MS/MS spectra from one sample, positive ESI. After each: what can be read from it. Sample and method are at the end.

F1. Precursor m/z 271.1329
143.085 (3.0) = C11H11+
157.101 (5.1) = C12H13+
165.088 (3.4)
169.101 (3.1) = C13H13+
171.117 (4.9) = C13H15+
173.096 (4.1) = C12H13O+ (C5H6O2 lost)
181.101 (2.8) = C14H13+ (C3H6O3 lost)
182.109 (2.4)
183.117 (13.3) = C14H15+ (C3H4O3 lost)
187.112 (4.4) = C13H15O+ (C4H4O2 lost)
197.133 (11.0) = C15H17+ (C2H2O3 lost)
199.112 (4.4) = C14H15O+ (C3H4O2 lost)
201.091 (13.2) = C13H13O2+ (C4H6O lost)
201.127 (5.3) = C14H17O+ (C3H2O2 lost)
207.117 (2.3) = C16H15+ (CH2O2 + H2O lost)
211.112 (3.2) = C15H15O+ (C2H4O2 lost)
215.143 (3.7) = C15H19O+ (C2O2 lost)
225.127 (17.4) = C16H17O+ (CH2O2 lost)
227.107 (7.8) = C15H15O2+ (C2H4O lost)
229.122 (2.6) = C15H17O2+ (C2H2O lost)
243.138 (56.4) = C16H19O2+ (CO lost)
244.141 (5.9)
253.122 (27.2) = C17H17O2+ (H2O lost)
254.125 (2.9)
271.133 (100.0) = C17H19O3+ precursor
Interpretation: Ion formula C17H19O3+; adduct and structure open. Confidence 1.00. Elutes at 4.3 min.

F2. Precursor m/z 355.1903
69.034 (12.9) = C4H5O+
111.044 (10.4) = C6H7O2+
183.117 (5.2) = C14H15+
209.133 (8.9) = C16H17+
221.132 (4.7) = C17H17+
223.148 (4.8) = C17H19+
225.128 (5.4) = C16H17O+
225.163 (5.1) = C17H21+
235.148 (6.0) = C18H19+
237.128 (6.6) = C17H17O+
249.164 (7.4) = C19H21+
251.144 (11.3) = C18H19O+
253.159 (16.2) = C18H21O+
267.174 (6.5) = C19H23O+ (C3H4O3 lost)
273.165 (4.7) = C21H21+ (CH6O4 lost)
277.159 (27.2) = C20H21O+ (C2H6O3 lost)
279.138 (11.4) = C19H19O2+ (C3H8O2 lost)
291.174 (13.5) = C21H23O+ (CH2O2 + H2O lost)
295.169 (24.8) = C20H23O2+ (C2H4O2 lost)
297.148 (18.4) = C19H21O3+ (C3H6O lost)
309.185 (11.2) = C21H25O2+ (CH2O2 lost)
314.136 (5.6)
319.169 (37.8) = C22H23O2+ (2 H2O lost)
320.173 (5.6)
328.071 (4.8)
337.180 (100.0) = C22H25O3+ (H2O lost)
338.183 (15.1)
355.191 (49.3) = C22H27O4+ precursor
Interpretation: Ion formula C22H27O4+; adduct and structure open. Confidence 0.99. Elutes at 4.2 min.

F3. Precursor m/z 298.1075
107.049 (2.9) = C7H7O+
133.065 (11.9) = C9H9O+
139.039 (2.8) = C7H7O3+
161.060 (19.9) = C10H9O2+
163.039 (7.9) = C9H7O3+
176.071 (3.2) = C10H10NO2+
183.065 (3.1) = C9H11O4+
208.097 (10.3)
254.117 (3.4) = C16H16NO2+ (CO2 lost)
262.086 (19.1) = C17H12NO2+ (2 H2O lost)
280.096 (62.2) = C17H14NO3+ (H2O lost)
281.100 (5.9)
298.107 (100.0) = C17H16NO4+ precursor
Interpretation: C17H16NO4+; most likely C17H15NO4 as [M+H]+. No structure assigned. Confidence 0.82. Elutes at 4.2 min.

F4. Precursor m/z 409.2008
91.054 (18.3) = C7H7+
93.070 (30.7) = C7H9+
109.065 (26.5) = C7H9O+
121.065 (29.0) = C8H9O+
137.060 (16.3) = C8H9O2+
147.044 (19.4) = C9H7O2+
149.060 (23.5) = C9H9O2+
157.101 (31.6) = C12H13+
165.055 (27.8) = C9H9O3+
173.096 (42.1) = C12H13O+
183.066 (23.3) = C9H11O4+
197.133 (15.9) = C15H17+
225.128 (21.3) = C16H17O+
227.143 (32.5) = C16H19O+
241.122 (15.8) = C16H17O2+
243.138 (23.2) = C16H19O2+
253.122 (18.2) = C17H17O2+
255.138 (19.7) = C17H19O2+
303.174 (28.4) = C22H23O+
321.184 (38.2) = C22H25O2+ (C3H4O3 lost)
331.169 (23.2) = C23H23O2+ (C2H6O3 lost)
345.184 (16.3) = C24H25O2+ (CH2O2 + H2O lost)
349.179 (28.7) = C23H25O3+ (C2H4O2 lost)
363.195 (23.8) = C24H27O3+ (CH2O2 lost)
369.167 (36.0)
373.179 (23.1) = C25H25O3+ (2 H2O lost)
391.191 (76.3) = C25H27O4+ (H2O lost)
409.201 (100.0) = C25H29O5+ precursor
Interpretation: Ion formula C25H29O5+; adduct and structure open. Confidence 0.97. Elutes at 4.2 min.

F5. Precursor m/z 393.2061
93.070 (39.6) = C7H9+
121.065 (90.0) = C8H9O+
149.060 (49.8) = C9H9O2+
157.101 (37.5) = C12H13+
171.104 (26.5)
183.117 (14.8) = C14H15+
184.112 (32.5)
201.127 (11.6) = C14H17O+
221.132 (11.3) = C17H17+
227.143 (19.0) = C16H19O+
235.148 (23.9) = C18H19+
239.143 (25.1) = C17H19O+
240.138 (16.7)
241.144 (12.9) = C13H21O4+
243.138 (19.3) = C16H19O2+
261.164 (21.9) = C20H21+
263.143 (12.4) = C19H19O+
271.131 (24.7)
281.154 (18.4) = C19H21O2+
287.179 (16.1) = C22H23+
305.189 (20.2) = C22H25O+ (C3H4O3 lost)
315.174 (12.5) = C23H23O+ (C2H6O3 lost)
333.185 (39.9) = C23H25O2+ (C2H4O2 lost)
347.200 (19.9) = C24H27O2+ (CH2O2 lost)
351.195 (13.7) = C23H27O3+ (C2H2O lost)
357.185 (17.8) = C25H25O2+ (2 H2O lost)
375.195 (42.1) = C25H27O3+ (H2O lost)
393.205 (100.0) = C25H29O4+ precursor
Interpretation: Ion formula C25H29O4+; adduct and structure open. Confidence 1.00. Elutes at 4.2 min.

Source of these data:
Species: Alternaria
MS platform: Q Exactive
Study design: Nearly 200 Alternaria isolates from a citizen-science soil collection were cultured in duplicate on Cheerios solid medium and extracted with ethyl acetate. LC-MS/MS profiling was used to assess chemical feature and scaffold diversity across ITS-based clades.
Extract: ethyl acetate
Material: fungal culture extract
Method: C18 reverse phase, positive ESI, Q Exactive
Time: 3 weeks
Study: Chemical and Genetic Fungal Diversity
